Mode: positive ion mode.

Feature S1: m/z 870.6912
- 184.0725,19 (C5H15NO4P+)
- 751.5612,2
- 758.2180,4
- 758.5668,33 (C42H81NO8P+)
- 853.6939,2
- 870.6940,100 (precursor)
phosphatidylcholine; PC 42:2; C50H96NO8P; [M+H]+. RT = 8.8 min

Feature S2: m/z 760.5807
- 184.0728,21 (C5H15NO4P+)
- 185.0749,1
- 369.3521,17 (C27H45+)
- 371.3562,1
- 383.3151,1 (C23H43O4+)
- 465.3939,1 (C29H53O4+)
- 493.4247,1 (C31H57O4+)
- 549.4888,1 (C35H65O4+)
- 577.5145,1
- 682.5906,4 (C41H81NO4P+ loss of CH2O4)
- 687.5595,1
- 702.5518,1
- 705.5016,4
- 722.5098,2
- 722.6080,6
- 760.5822,100 (precursor)
[M+H]+ of PC 34:1, C42H82NO8P (rule-based lipid annotation). RT = 8.9 min

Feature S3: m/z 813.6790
- 184.0729,37 (C5H15NO4P+)
- 708.6058,4 (C43H83NO4P+)
- 708.6946,6
- 784.5820,50
- 813.6799,100 (precursor)
Level 3: SM 42:2;O2 | C47H93N2O6P | [M+H]+. RT = 9.0 min

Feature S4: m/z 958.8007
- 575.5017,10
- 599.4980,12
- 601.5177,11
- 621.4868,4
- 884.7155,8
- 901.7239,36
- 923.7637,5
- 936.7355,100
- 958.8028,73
No confident match or formula. RT = 9.0 min

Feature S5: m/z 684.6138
- 411.3472,20 (C25H47O4+)
- 439.3788,56 (C27H51O4+)
- 467.4099,92 (C29H55O4+)
- 495.4407,20 (C31H59O4+)
- 523.4710,5 (C33H63O4+)
- 674.6406,8
- 684.6129,100 (precursor)
[M+NH4]+ of TG 38:0, C41H78O6 (rule-based lipid annotation). RT = 9.1 min

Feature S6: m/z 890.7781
- 261.2211,8 (C18H29O+)
- 573.4861,19 (C37H65O4+)
- 575.5017,5 (C37H67O4+)
- 577.5173,18 (C37H69O4+)
- 599.5021,24
- 837.7303,6 (C55H97O5+ loss of 2 H2O + NH3)
- 855.7395,100 (C55H99O6+ loss of H2O + NH3)
- 890.7766,44 (precursor)
C55H104NO7+; most likely C55H100O7 as [M+NH4]+. No structure assigned. Likely class: Glycerolipids. RT = 9.3 min

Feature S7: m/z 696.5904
- 293.2113,6 (C18H29O3+)
- 311.2222,11 (C18H31O4+)
- 369.3518,100 (C27H45+)
- 679.5640,5 (C45H75O4+ loss of NH3)
- 696.5917,51 (precursor)
C45H78NO4+; most likely C45H74O4 as [M+NH4]+. No structure assigned. Likely class: Steroids and steroid derivatives. RT = 9.3 min

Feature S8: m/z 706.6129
- 367.3364,6 (C27H43+)
- 369.3524,100 (C27H45+)
- 671.5727,19 (C47H75O2+ loss of H2O + NH3)
- 696.5923,7
- 706.6119,11 (precursor)
Lipid CE 20:4;O (C47H76O3, [M+NH4]+); chains and positions are not fixed. RT = 9.3 min

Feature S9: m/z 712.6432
- 411.3452,6 (C25H47O4+)
- 439.3782,67 (C27H51O4+)
- 467.4093,27 (C29H55O4+)
- 495.4402,48 (C31H59O4+)
- 523.4714,17 (C33H63O4+)
- 551.5024,15 (C35H67O4+)
- 685.5501,3
- 708.6268,4
- 712.6429,100 (precursor)
Level 3: TG 40:0 | C43H82O6 | [M+NH4]+. RT = 9.5 min

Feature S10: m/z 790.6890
- 261.2209,2 (C18H29O+)
- 491.4082,19 (C31H55O4+)
- 493.4242,31 (C31H57O4+)
- 495.4398,21 (C31H59O4+)
- 517.4241,22 (C33H57O4+)
- 519.4388,9 (C33H59O4+)
- 521.4554,3 (C33H61O4+)
- 545.4555,13 (C35H61O4+)
- 547.4701,5 (C35H63O4+)
- 573.4865,20 (C37H65O4+)
- 575.5012,13 (C37H67O4+)
- 601.5177,14 (C39H69O4+)
- 603.5333,2 (C39H71O4+)
- 755.6527,2 (C49H87O5+ loss of H2O + NH3)
- 773.6624,9 (C49H89O6+ loss of NH3)
- 788.1601,1
- 790.6874,100 (precursor)
Level 3: TG 46:3 | C49H88O6 | [M+NH4]+. Only the total of carbons and double bonds is known. RT = 9.7 min

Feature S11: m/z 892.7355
- 261.2209,1 (C18H29O+)
- 337.2729,1 (C21H37O3+)
- 519.4394,2 (C33H59O4+)
- 521.4529,1
- 545.4553,1 (C35H61O4+)
- 571.4704,3 (C37H63O4+)
- 573.4860,5 (C37H65O4+)
- 577.5170,4 (C37H69O4+)
- 593.5115,4 (C37H69O5+)
- 595.4702,11 (C39H63O4+)
- 597.4861,19 (C39H65O4+)
- 599.5012,8 (C39H67O4+)
- 619.5275,7 (C39H71O5+)
- 621.4852,2 (C41H65O4+)
- 857.6983,1 (C57H93O5+ loss of H2O + NH3)
- 875.7106,12 (C57H95O6+ loss of NH3)
- 889.8714,1
- 892.7344,100 (precursor)
[M+NH4]+ of TG 54:8, C57H94O6 (rule-based lipid annotation). RT = 9.8 min

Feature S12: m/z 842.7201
- 261.2220,5 (C18H29O+)
- 543.4399,7 (C35H59O4+)
- 545.4556,56 (C35H61O4+)
- 547.4709,59 (C35H63O4+)
- 571.4711,18 (C37H63O4+)
- 573.4869,7 (C37H65O4+)
- 597.4868,49 (C39H65O4+)
- 599.5020,17 (C39H67O4+)
- 783.6390,2
- 807.6843,6 (C53H91O5+ loss of H2O + NH3)
- 825.6951,41 (C53H93O6+ loss of NH3)
- 840.0193,3
- 842.7181,100 (precursor)
triacylglycerol; TG 50:5; C53H92O6; [M+NH4]+. RT = 9.8 min

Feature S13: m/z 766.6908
- 467.4078,100 (C29H55O4+)
- 493.4235,91 (C31H57O4+)
- 495.4396,41 (C31H59O4+)
- 521.4546,90 (C33H61O4+)
- 523.4710,16 (C33H63O4+)
- 549.4856,93 (C35H65O4+)
- 577.5174,59 (C37H69O4+)
- 745.6303,8
- 749.6632,4 (C47H89O6+ loss of NH3)
- 766.6866,83 (precursor)
[M+NH4]+ of TG 44:1, C47H88O6 (rule-based lipid annotation). Sum composition; the individual chains are not resolved. RT = 9.8 min

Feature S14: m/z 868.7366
- 261.2208,4 (C18H29O+)
- 337.2723,3 (C21H37O3+)
- 569.4539,4 (C37H61O4+)
- 571.4693,50 (C37H63O4+)
- 573.4846,53 (C37H65O4+)
- 575.4998,3 (C37H67O4+)
- 595.4693,7 (C39H63O4+)
- 597.4850,43 (C39H65O4+)
- 599.5009,16 (C39H67O4+)
- 601.5150,3
- 833.6989,5 (C55H93O5+ loss of H2O + NH3)
- 836.7576,3
- 851.7090,44 (C55H95O6+ loss of NH3)
- 865.9483,3
- 868.7313,100 (precursor)
triacylglycerol; TG 52:6; C55H94O6; [M+NH4]+. RT = 9.9 min

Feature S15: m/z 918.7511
- 285.2200,1 (C20H29O+)
- 287.2355,1 (C20H31O+)
- 337.2729,3 (C21H37O3+)
- 573.4846,3 (C37H65O4+)
- 575.5007,2 (C37H67O4+)
- 577.5138,2
- 597.4855,16 (C39H65O4+)
- 599.5005,19 (C39H67O4+)
- 603.5318,1 (C39H71O4+)
- 605.5472,1 (C39H73O4+)
- 617.5103,2 (C39H69O5+)
- 619.5246,4
- 621.4850,12 (C41H65O4+)
- 623.4999,6 (C41H67O4+)
- 647.5003,1 (C43H67O4+)
- 883.7155,1 (C59H95O5+ loss of H2O + NH3)
- 886.7432,2
- 901.7245,11 (C59H97O6+ loss of NH3)
- 915.7980,1
- 918.7476,100 (precursor)
triacylglycerol; TG 56:9; C59H96O6; [M+NH4]+. Only the total of carbons and double bonds is known. RT = 9.9 min

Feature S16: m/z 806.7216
- 184.0744,1
- 507.4375,7
- 509.4533,17 (C32H61O4+)
- 519.4373,3
- 521.4540,4 (C33H61O4+)
- 523.4670,1
- 533.4514,9
- 535.4698,5 (C34H63O4+)
- 537.4854,1 (C34H65O4+)
- 547.4678,12
- 549.4848,9 (C35H65O4+)
- 561.4840,12
- 563.5017,3 (C36H67O4+)
- 575.4975,3
- 577.5152,3
- 589.5175,4 (C38H69O4+)
- 603.5305,1
- 789.6938,1 (C50H93O6+ loss of NH3)
- 806.7191,100 (precursor)
triacylglycerol; TG 47:2; C50H92O6; [M+NH4]+. RT = 10.1 min

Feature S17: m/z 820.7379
- 263.2369,7 (C18H31O+)
- 519.4397,10 (C33H59O4+)
- 521.4531,79
- 523.4682,100
- 547.4683,93
- 549.4846,57 (C35H65O4+)
- 575.4993,93
- 577.5153,32
- 603.5316,41 (C39H71O4+)
- 803.7095,11 (C51H95O6+ loss of NH3)
- 818.1072,6
- 820.7319,57 (precursor)
Level 3: TG 48:2 | C51H94O6 | [M+NH4]+. RT = 10.2 min

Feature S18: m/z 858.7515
- 261.2213,1 (C18H29O+)
- 263.2365,1 (C18H31O+)
- 337.2735,1 (C21H37O3+)
- 339.2883,1 (C21H39O3+)
- 537.4854,2 (C34H65O4+)
- 547.4678,5
- 549.4827,7
- 559.4708,8 (C36H63O4+)
- 561.4866,17 (C36H65O4+)
- 563.5021,10 (C36H67O4+)
- 571.4725,1 (C37H63O4+)
- 573.4844,8 (C37H65O4+)
- 575.4980,7
- 577.5169,1 (C37H69O4+)
- 585.4856,5 (C38H65O4+)
- 587.5012,2 (C38H67O4+)
- 599.5017,11 (C39H67O4+)
- 601.5163,17 (C39H69O4+)
- 603.5315,1 (C39H71O4+)
- 823.7147,1 (C54H95O5+ loss of H2O + NH3)
- 840.8138,2
- 841.7247,8 (C54H97O6+ loss of NH3)
- 858.7507,100 (precursor)
triacylglycerol; TG 51:4; C54H96O6; [M+NH4]+. RT = 10.2 min

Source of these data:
Study design: Mouse dams were fed control, Mediterranean or Western high-fat diets, with or without bisphenol A, before and during pregnancy and lactation. Offspring were weaned onto control diet and their plasma was profiled by untargeted LC-MS at 10 months. The study asks whether prenatal diet affects metabolic programming.
Run type: pooled QC
Title: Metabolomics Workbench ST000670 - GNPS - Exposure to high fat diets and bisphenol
